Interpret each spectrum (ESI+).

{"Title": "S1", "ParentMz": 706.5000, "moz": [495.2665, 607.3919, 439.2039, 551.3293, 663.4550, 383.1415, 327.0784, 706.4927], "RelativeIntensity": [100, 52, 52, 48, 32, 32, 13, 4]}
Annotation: Unknown. tR 13.0 min.

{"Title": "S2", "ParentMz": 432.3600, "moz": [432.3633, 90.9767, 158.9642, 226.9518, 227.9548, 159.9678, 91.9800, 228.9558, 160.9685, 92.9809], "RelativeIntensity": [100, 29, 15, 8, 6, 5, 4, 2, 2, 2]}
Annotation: No confident match or formula. tR 13.1 min.

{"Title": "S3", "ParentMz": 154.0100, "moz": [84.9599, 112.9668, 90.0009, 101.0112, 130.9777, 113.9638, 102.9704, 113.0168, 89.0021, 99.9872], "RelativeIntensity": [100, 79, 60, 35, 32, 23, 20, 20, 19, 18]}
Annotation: Unassigned. tR 13.2 min.

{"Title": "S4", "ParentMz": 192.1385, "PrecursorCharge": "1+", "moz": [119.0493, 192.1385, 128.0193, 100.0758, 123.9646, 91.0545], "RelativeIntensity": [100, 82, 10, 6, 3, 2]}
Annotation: Ion formula C12H18NO+; adduct and structure open. (p = 1.00). tR 13.3 min.
Peaks: 192.1385 = C12H18NO+ (precursor) | 119.0493 = C8H7O+ | 100.0758 = C5H10NO+

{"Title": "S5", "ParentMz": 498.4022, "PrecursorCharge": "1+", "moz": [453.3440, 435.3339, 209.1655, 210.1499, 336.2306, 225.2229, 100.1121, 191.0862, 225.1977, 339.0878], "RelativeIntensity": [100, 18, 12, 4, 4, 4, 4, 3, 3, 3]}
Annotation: Unknown. tR 14.4 min.

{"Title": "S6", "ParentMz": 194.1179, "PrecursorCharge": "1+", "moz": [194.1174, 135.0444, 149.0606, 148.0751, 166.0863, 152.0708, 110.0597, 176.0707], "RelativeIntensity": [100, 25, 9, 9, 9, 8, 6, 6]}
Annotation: Ion formula C11H16NO2+; adduct and structure open. (p = 1.00). tR 15.0 min.
Possible structures (probability): 14% isoproterenol, CC(C)NCC(O)c1ccc(O)c(O)c1 as [M+H-H2O]+ | 6% 2-phenyl-2-(propan-2-ylamino)acetic acid, CC(C)NC(C(=O)O)c1ccccc1 as [M+H]+ | 5% (4-carboxyphenyl)methyl-trimethylazanium, C[N+](C)(C)Cc1ccc(C(=O)O)cc1 as [M]+ | 4% 2-phenyl-2-(propylamino)acetic acid, CCCNC(C(=O)O)c1ccccc1 as [M+H]+ | 71% other
Peaks: 194.1174 = C11H16NO2+ (precursor) | 166.0863 = C9H12NO2+ | 152.0708 = C8H10NO2+ | 149.0606 = C9H9O2+ | 148.0751 = C9H10NO+ | 135.0444 = C8H7O2+ | 110.0597 = C6H8NO+

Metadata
Source given for the study: environmental samples
Instrument: Q Exactive
Sample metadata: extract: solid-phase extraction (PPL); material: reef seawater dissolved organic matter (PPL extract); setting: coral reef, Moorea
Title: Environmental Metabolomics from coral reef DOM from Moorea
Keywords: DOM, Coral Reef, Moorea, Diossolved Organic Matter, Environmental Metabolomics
